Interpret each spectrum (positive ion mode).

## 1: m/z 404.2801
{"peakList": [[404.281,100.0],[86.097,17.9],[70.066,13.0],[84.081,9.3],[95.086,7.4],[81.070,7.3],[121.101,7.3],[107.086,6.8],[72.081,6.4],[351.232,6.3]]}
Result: Formula only (level 4): ion C24H38NO4+; adduct uncertain. Retention 193 s.
Peaks: m/z 404.281 C24H38NO4+ (precursor); m/z 351.232 C24H31O2+ (loss of 2 H2O + NH3); m/z 121.101 C9H13+; m/z 107.086 C8H11+; m/z 95.086 C7H11+; m/z 86.097 C5H12N+; m/z 84.081 C5H10N+; m/z 81.070 C6H9+; m/z 72.081 C4H10N+; m/z 70.066 C4H8N+

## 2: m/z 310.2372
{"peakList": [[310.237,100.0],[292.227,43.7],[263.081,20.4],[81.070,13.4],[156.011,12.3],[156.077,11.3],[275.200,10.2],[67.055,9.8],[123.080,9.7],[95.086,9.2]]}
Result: Ion formula C18H32NO3+; adduct and structure open. Retention 194 s.
Peaks: m/z 310.237 C18H32NO3+ (precursor); m/z 292.227 C18H30NO2+ (loss of H2O); m/z 275.200 C18H27O2+ (loss of H2O + NH3); m/z 123.080 C8H11O+; m/z 95.086 C7H11+; m/z 81.070 C6H9+; m/z 67.055 C5H7+

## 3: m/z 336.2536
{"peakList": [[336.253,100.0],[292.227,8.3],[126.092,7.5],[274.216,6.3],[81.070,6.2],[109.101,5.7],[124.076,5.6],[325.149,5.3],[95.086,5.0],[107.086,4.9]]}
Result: Ion formula C20H34NO3+; adduct and structure open. Retention 197 s.
Peaks: m/z 336.253 C20H34NO3+ (precursor); m/z 292.227 C18H30NO2+ (loss of C2H4O); m/z 274.216 C18H28NO+ (loss of C2H6O2); m/z 109.101 C8H13+; m/z 107.086 C8H11+; m/z 95.086 C7H11+; m/z 81.070 C6H9+

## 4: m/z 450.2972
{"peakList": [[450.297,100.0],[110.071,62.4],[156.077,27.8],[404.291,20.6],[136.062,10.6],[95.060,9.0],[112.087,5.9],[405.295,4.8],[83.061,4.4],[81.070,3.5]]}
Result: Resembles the [M+H]+ spectrum of FA 18:2 amide of histidine (m/z 418.3064); the precursor differs by +O2. Ion C24H40N3O5+, neutral C24H39N3O5. The scaffold is a hypothesis. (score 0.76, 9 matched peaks). Retention 198 s.
Peaks: m/z 450.297 C24H40N3O5+ (precursor); m/z 404.291 C23H38N3O3+ (loss of CH2O2); m/z 156.077 C6H10N3O2+; m/z 112.087 C5H10N3+; m/z 110.071 C5H8N3+; m/z 95.060 C5H7N2+; m/z 83.061 C4H7N2+; m/z 81.070 C6H9+

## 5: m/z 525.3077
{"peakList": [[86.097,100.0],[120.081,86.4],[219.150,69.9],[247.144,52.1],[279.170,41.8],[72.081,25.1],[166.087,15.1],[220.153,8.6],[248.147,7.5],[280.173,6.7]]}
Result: C29H41N4O5+; most likely C29H40N4O5 as [M+H]+. No structure assigned. Retention 201 s.
Possible structures for C29H40N4O5 [M+H]+ (probability): CC(C)CC(NC(=O)C(NC(=O)C(N)Cc1ccccc1)C(C)C)C(=O)NC(Cc1ccccc1)C(=O)O (in silico) (0.18); CCC(C)C(NC(=O)C(NC(=O)C(N)Cc1ccccc1)C(C)C)C(=O)NC(Cc1ccccc1)C(=O)O (in silico) (0.05); not listed (0.77)
Peaks: m/z 279.170 C15H23N2O3+; m/z 247.144 C14H19N2O2+; m/z 219.150 C13H19N2O+; m/z 166.087 C9H12NO2+; m/z 86.097 C5H12N+; m/z 72.081 C4H10N+

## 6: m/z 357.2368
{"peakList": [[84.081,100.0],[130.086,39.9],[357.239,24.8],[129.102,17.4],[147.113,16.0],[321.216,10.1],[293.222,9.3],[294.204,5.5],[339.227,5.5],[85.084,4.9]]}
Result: Level 3: related to FA 12:2 amide of lysine, with +O2 (+31.9898 Da). That gives C18H32N2O5 ([M+H]+). Reads as two more oxygens. Treat the relationship as a lead only. Retention 201 s.
Peaks: m/z 357.239 C18H33N2O5+ (precursor); m/z 339.227 C18H31N2O4+ (loss of H2O); m/z 321.216 C18H29N2O3+ (loss of 2 H2O); m/z 147.113 C6H15N2O2+; m/z 129.102 C6H13N2O+; m/z 84.081 C5H10N+

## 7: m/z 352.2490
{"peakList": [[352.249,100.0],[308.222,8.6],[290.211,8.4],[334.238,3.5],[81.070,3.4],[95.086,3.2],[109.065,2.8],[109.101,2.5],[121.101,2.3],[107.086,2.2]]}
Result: Ion formula C20H34NO4+; adduct and structure open. Retention 201 s.
Peaks: m/z 352.249 C20H34NO4+ (precursor); m/z 334.238 C20H32NO3+ (loss of H2O); m/z 308.222 C18H30NO3+ (loss of C2H4O); m/z 290.211 C18H28NO2+ (loss of C2H6O2); m/z 121.101 C9H13+; m/z 109.101 C8H13+; m/z 109.065 C7H9O+; m/z 107.086 C8H11+; m/z 95.086 C7H11+; m/z 81.070 C6H9+

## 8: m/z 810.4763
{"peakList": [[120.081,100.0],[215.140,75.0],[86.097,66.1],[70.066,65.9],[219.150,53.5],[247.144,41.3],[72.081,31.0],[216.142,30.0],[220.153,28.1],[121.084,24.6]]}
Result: C40H65N7NaO9+; most likely C40H65N7O9 as [M+Na]+. No structure assigned. Another ion of the same compound would help confirm this. Retention 202 s.
Peaks: m/z 247.144 C14H19N2O2+; m/z 220.153 C9H19N5Na+; m/z 219.150 C13H19N2O+; m/z 215.140 C10H19N2O3+; m/z 86.097 C5H12N+; m/z 72.081 C4H10N+; m/z 70.066 C4H8N+

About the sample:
Source: Mus musculus
Acquired on: Q Exactive
Study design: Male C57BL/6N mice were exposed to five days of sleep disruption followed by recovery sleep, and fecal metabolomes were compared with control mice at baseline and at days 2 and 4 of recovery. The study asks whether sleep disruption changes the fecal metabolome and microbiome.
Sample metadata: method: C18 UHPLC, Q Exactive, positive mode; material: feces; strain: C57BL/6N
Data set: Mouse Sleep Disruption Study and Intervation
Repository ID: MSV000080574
